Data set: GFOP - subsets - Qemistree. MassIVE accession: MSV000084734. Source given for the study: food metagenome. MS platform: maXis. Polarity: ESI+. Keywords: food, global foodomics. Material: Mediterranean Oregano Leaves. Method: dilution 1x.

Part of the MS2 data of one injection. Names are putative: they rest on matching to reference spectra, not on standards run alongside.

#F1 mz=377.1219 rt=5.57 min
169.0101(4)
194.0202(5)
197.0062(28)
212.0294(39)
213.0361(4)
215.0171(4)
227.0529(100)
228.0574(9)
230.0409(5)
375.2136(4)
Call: Ion C19H21O8+, likely [M+H]+ of C19H20O8; structure open. Confidence 0.98.
Assigned peaks: m/z 197.0062 C8H5O6+; m/z 213.0361 C9H9O6+; m/z 215.0171 C8H7O7+; m/z 227.0529 C10H11O6+
Candidates for C19H20O8 [M+H]+, with the chance of each: COc1cc(C2CC(=O)c3c(O)c(OC)c(OC)c(OC)c3O2)ccc1O (in silico): 0.13; COc1cccc(O)c1C1CC(=O)c2c(O)c(OC)c(OC)c(OC)c2O1: 0.09; COc1ccc(C2CC(=O)c3c(O)c(OC)c(OC)c(OC)c3O2)cc1O: 0.05; COc1ccc(O)c(C2CC(=O)c3c(O)c(OC)c(OC)c(OC)c3O2)c1: 0.05; COc1ccc(O)cc1C1CC(=O)c2c(O)c(OC)c(OC)c(OC)c2O1: 0.03; something else: 0.65

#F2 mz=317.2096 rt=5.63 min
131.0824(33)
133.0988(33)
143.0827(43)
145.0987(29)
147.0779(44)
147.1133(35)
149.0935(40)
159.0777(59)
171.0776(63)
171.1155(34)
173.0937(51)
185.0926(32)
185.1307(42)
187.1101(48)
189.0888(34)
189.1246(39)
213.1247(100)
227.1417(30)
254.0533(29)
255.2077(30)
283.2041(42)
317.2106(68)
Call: Ion formula C20H29O3+; adduct and structure open. Confidence 0.99.
Assigned peaks: m/z 131.0824 C10H11+; m/z 133.0988 C10H13+; m/z 143.0827 C11H11+; m/z 145.0987 C11H13+; m/z 147.0779 C10H11O+; m/z 149.0935 C10H13O+; m/z 159.0777 C11H11O+; m/z 171.0776 C12H11O+; m/z 171.1155 C13H15+; m/z 173.0937 C12H13O+; m/z 185.0926 C13H13O+; m/z 185.1307 C14H17+; m/z 187.1101 C13H15O+; m/z 189.0888 C12H13O2+; m/z 189.1246 C13H17O+; m/z 213.1247 C15H17O+; m/z 227.1417 C16H19O+ loss of C4H10O2; m/z 255.2077 C19H27+ loss of CH2O3; m/z 317.2106 precursor

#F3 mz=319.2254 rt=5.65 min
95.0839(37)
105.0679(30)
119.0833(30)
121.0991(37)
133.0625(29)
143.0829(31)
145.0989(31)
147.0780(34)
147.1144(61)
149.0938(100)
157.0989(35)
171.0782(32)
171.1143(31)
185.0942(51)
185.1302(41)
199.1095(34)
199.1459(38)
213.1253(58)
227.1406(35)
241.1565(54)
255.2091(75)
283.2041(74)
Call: Ion formula C20H31O3+; adduct and structure open. Confidence 1.00.
Assigned peaks: m/z 95.0839 C7H11+; m/z 105.0679 C8H9+; m/z 119.0833 C9H11+; m/z 121.0991 C9H13+; m/z 133.0625 C9H9O+; m/z 143.0829 C11H11+; m/z 145.0989 C11H13+; m/z 147.0780 C10H11O+; m/z 147.1144 C11H15+; m/z 149.0938 C10H13O+; m/z 157.0989 C12H13+; m/z 171.0782 C12H11O+; m/z 171.1143 C13H15+; m/z 185.1302 C14H17+; m/z 199.1459 C15H19+; m/z 241.1565 C17H21O+ loss of C3H10O2; m/z 255.2091 C19H27+ loss of CH2O2 + H2O; m/z 283.2041 C20H27O+ loss of 2 H2O

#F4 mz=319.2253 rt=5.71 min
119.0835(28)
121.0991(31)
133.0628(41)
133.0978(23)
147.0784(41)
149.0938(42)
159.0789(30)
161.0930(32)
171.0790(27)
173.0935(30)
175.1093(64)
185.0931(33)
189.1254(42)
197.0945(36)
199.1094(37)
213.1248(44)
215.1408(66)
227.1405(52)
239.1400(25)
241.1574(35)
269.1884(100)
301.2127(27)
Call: Ion C20H31O3+, likely [M+H]+ of C20H30O3; structure open. Confidence 0.91.
Assigned peaks: m/z 119.0835 C9H11+; m/z 121.0991 C9H13+; m/z 133.0628 C9H9O+; m/z 147.0784 C10H11O+; m/z 149.0938 C10H13O+; m/z 159.0789 C11H11O+; m/z 161.0930 C11H13O+; m/z 171.0790 C12H11O+; m/z 173.0935 C12H13O+; m/z 175.1093 C12H15O+; m/z 189.1254 C13H17O+; m/z 215.1408 C15H19O+; m/z 239.1400 C17H19O+ loss of C3H12O2; m/z 241.1574 C17H21O+ loss of C3H10O2; m/z 269.1884 C19H25O+ loss of CH6O2; m/z 301.2127 C20H29O2+ loss of H2O
Candidates for C20H30O3 [M+H]+, with the chance of each: CC(C)c1ccc2c(c1O)CCC1C(CO)C(CO)CCC21C: 0.04; CC(C)c1cc2c(cc1O)CC(O)C1C(C)(CO)CCCC21C: 0.03; CC(C)c1cc2c(cc1O)C1(C)CC(O)C(O)C(C)(C)C1CC2: 0.03; something else: 0.90

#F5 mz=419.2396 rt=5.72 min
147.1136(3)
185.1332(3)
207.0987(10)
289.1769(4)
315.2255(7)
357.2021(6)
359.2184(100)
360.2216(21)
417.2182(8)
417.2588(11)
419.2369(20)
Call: Ion C22H36NaO6+, likely [M+Na]+ of C22H36O6; structure open. Confidence 0.93.

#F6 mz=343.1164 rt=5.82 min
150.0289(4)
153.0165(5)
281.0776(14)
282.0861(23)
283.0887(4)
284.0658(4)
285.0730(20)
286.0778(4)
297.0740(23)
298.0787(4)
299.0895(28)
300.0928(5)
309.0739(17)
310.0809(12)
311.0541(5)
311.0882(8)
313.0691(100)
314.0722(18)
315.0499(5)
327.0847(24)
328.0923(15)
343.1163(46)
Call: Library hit: Scutellarein tetramethyl ether; C19H18O6; [M+H]+; COc1ccc(-c2cc(=O)c3c(OC)c(OC)c(OC)cc3o2)cc1.
Assigned peaks: m/z 153.0165 C7H5O4+; m/z 281.0776 C17H13O4+ loss of C2H6O2; m/z 285.0730 C16H13O5+ loss of C3H6O; m/z 297.0740 C17H13O5+ loss of C2H6O; m/z 299.0895 C17H15O5+ loss of C2H4O; m/z 309.0739 C18H13O5+ loss of CH6O; m/z 311.0882 C18H15O5+ loss of CH4O; m/z 313.0691 C17H13O6+ loss of C2H6; m/z 327.0847 C18H15O6+ loss of CH4; m/z 343.1163 precursor

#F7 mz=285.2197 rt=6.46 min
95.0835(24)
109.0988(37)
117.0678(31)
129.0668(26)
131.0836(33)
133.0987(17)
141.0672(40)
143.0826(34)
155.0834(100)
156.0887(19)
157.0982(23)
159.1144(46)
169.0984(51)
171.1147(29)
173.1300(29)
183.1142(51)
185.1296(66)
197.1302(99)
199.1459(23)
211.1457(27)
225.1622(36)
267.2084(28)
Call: Ion formula C20H29O+; adduct and structure open. Class: Prenol lipids. Confidence 1.00.
Assigned peaks: m/z 95.0835 C7H11+; m/z 109.0988 C8H13+; m/z 117.0678 C9H9+; m/z 129.0668 C10H9+; m/z 131.0836 C10H11+; m/z 133.0987 C10H13+; m/z 141.0672 C11H9+; m/z 143.0826 C11H11+; m/z 155.0834 C12H11+; m/z 157.0982 C12H13+; m/z 159.1144 C12H15+; m/z 169.0984 C13H13+; m/z 171.1147 C13H15+; m/z 173.1300 C13H17+; m/z 183.1142 C14H15+; m/z 185.1296 C14H17+; m/z 197.1302 C15H17+ loss of C5H12O; m/z 199.1459 C15H19+ loss of C5H10O; m/z 211.1457 C16H19+ loss of C4H10O; m/z 225.1622 C17H21+ loss of C3H8O; m/z 267.2084 C20H27+ loss of H2O

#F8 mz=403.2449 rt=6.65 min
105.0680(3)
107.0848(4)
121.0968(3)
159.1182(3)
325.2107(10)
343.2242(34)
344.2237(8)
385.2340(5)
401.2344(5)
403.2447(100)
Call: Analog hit: Grayanotoxin I | CC(=O)OC1C2CCC3C(C)(O)C4CC(O)C(C)(C)C4(O)C(O)CC13CC2(C)O | [M+Na]+ | delta -31.9898 | -O2. 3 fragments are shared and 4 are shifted. Likely C22H36O5, observed as [M+Na]+. The link is tentative.
Assigned peaks: m/z 107.0848 C8H11+; m/z 385.2340 C22H34NaO4+ loss of H2O; m/z 403.2447 precursor

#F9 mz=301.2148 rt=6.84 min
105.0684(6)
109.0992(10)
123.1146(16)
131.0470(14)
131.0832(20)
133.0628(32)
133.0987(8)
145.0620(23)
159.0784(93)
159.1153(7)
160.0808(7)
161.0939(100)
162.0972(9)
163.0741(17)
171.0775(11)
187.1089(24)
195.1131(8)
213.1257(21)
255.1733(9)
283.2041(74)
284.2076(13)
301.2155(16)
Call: Ion formula C20H29O2+; adduct and structure open. Confidence 0.99.
Assigned peaks: m/z 105.0684 C8H9+; m/z 109.0992 C8H13+; m/z 123.1146 C9H15+; m/z 131.0470 C9H7O+; m/z 131.0832 C10H11+; m/z 133.0628 C9H9O+; m/z 133.0987 C10H13+; m/z 145.0620 C10H9O+; m/z 159.0784 C11H11O+; m/z 159.1153 C12H15+; m/z 161.0939 C11H13O+; m/z 163.0741 C10H11O2+; m/z 171.0775 C12H11O+; m/z 187.1089 C13H15O+; m/z 213.1257 C15H17O+ loss of C5H12O; m/z 255.1733 C18H23O+ loss of C2H6O; m/z 283.2041 C20H27O+ loss of H2O; m/z 301.2155 precursor

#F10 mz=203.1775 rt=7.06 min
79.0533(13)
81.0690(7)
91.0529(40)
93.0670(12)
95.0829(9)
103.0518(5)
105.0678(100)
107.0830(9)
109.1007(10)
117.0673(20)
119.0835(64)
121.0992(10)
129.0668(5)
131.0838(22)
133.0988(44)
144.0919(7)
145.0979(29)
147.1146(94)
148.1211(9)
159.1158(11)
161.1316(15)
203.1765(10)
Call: Ion formula C15H23+; adduct and structure open. Confidence 1.00.
Assigned peaks: m/z 79.0533 C6H7+; m/z 81.0690 C6H9+; m/z 91.0529 C7H7+; m/z 95.0829 C7H11+; m/z 103.0518 C8H7+; m/z 105.0678 C8H9+ loss of C7H14; m/z 107.0830 C8H11+ loss of C7H12; m/z 109.1007 C8H13+ loss of C7H10; m/z 117.0673 C9H9+ loss of C6H14; m/z 119.0835 C9H11+ loss of C6H12; m/z 121.0992 C9H13+ loss of C6H10; m/z 131.0838 C10H11+ loss of C5H12; m/z 133.0988 C10H13+ loss of C5H10; m/z 145.0979 C11H13+ loss of C4H10; m/z 147.1146 C11H15+ loss of C4H8; m/z 159.1158 C12H15+ loss of C3H8; m/z 161.1316 C12H17+ loss of C3H6; m/z 203.1765 precursor

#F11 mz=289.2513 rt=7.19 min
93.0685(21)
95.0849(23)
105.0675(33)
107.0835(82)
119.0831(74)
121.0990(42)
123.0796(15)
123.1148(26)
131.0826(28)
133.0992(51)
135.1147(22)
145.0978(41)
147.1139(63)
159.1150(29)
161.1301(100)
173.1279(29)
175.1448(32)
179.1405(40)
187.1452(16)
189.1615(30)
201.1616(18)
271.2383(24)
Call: Tentative composition C20H33O+. Confidence 0.80.
Assigned peaks: m/z 93.0685 C7H9+; m/z 95.0849 C7H11+; m/z 105.0675 C8H9+; m/z 107.0835 C8H11+; m/z 119.0831 C9H11+; m/z 121.0990 C9H13+; m/z 123.0796 C8H11O+; m/z 123.1148 C9H15+; m/z 131.0826 C10H11+; m/z 133.0992 C10H13+; m/z 135.1147 C10H15+; m/z 147.1139 C11H15+; m/z 159.1150 C12H15+; m/z 161.1301 C12H17+; m/z 175.1448 C13H19+; m/z 179.1405 C12H19O+; m/z 187.1452 C14H19+; m/z 189.1615 C14H21+; m/z 201.1616 C15H21+ loss of C5H12O; m/z 271.2383 C20H31+ loss of H2O

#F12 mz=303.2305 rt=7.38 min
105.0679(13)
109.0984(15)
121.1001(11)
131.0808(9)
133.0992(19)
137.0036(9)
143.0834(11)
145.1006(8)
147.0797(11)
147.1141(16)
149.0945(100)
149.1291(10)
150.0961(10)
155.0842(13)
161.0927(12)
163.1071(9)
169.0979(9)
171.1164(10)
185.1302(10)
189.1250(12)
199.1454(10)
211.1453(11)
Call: Ion formula C20H31O2+; adduct and structure open. Confidence 1.00.
Assigned peaks: m/z 105.0679 C8H9+; m/z 109.0984 C8H13+; m/z 121.1001 C9H13+; m/z 133.0992 C10H13+; m/z 143.0834 C11H11+; m/z 145.1006 C11H13+; m/z 147.0797 C10H11O+; m/z 147.1141 C11H15+; m/z 149.0945 C10H13O+; m/z 149.1291 C11H17+; m/z 155.0842 C12H11+; m/z 161.0927 C11H13O+; m/z 171.1164 C13H15+; m/z 185.1302 C14H17+; m/z 189.1250 C13H17O+; m/z 199.1454 C15H19+

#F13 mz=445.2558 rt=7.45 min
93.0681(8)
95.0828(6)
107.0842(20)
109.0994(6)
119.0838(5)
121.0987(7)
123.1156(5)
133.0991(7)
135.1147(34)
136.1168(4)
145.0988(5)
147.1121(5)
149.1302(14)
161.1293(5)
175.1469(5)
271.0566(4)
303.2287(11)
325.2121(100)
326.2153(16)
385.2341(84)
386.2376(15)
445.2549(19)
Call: Ion C24H38NaO6+, likely [M+Na]+ of C24H38O6; structure open. Confidence 0.91.
Assigned peaks: m/z 107.0842 C8H11+; m/z 109.0994 C8H13+; m/z 119.0838 C9H11+; m/z 123.1156 C9H15+; m/z 133.0991 C10H13+; m/z 149.1302 C11H17+; m/z 175.1469 C13H19+; m/z 445.2549 precursor

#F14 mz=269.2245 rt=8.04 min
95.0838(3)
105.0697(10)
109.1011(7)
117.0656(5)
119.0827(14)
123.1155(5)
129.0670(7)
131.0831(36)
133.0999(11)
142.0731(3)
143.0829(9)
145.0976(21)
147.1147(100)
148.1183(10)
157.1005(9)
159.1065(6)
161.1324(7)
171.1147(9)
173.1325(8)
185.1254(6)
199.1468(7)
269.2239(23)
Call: Ion formula C20H29+; adduct and structure open. Confidence 0.95.
Assigned peaks: m/z 105.0697 C8H9+; m/z 109.1011 C8H13+; m/z 119.0827 C9H11+; m/z 123.1155 C9H15+; m/z 129.0670 C10H9+; m/z 131.0831 C10H11+; m/z 133.0999 C10H13+; m/z 143.0829 C11H11+; m/z 147.1147 C11H15+; m/z 157.1005 C12H13+; m/z 171.1147 C13H15+ loss of C7H14; m/z 199.1468 C15H19+ loss of C5H10; m/z 269.2239 precursor
Candidates for C20H30O [M+H-H2O]+, with the chance of each: Dehydroabietinol, CC(C)c1ccc2c(c1)CCC1C(C)(CO)CCCC21C: 0.25; something else: 0.75

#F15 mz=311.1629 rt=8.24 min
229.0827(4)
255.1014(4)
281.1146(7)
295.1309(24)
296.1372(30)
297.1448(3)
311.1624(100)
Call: Ion C20H23O3+; neutral C20H22O3, RDBE 10; structure open.
Assigned peaks: m/z 229.0827 C14H13O3+ loss of C6H10; m/z 255.1014 C16H15O3+ loss of C4H8; m/z 281.1146 C18H17O3+ loss of C2H6; m/z 295.1309 C19H19O3+ loss of CH4; m/z 297.1448 C19H21O3+ loss of CH2; m/z 311.1624 precursor
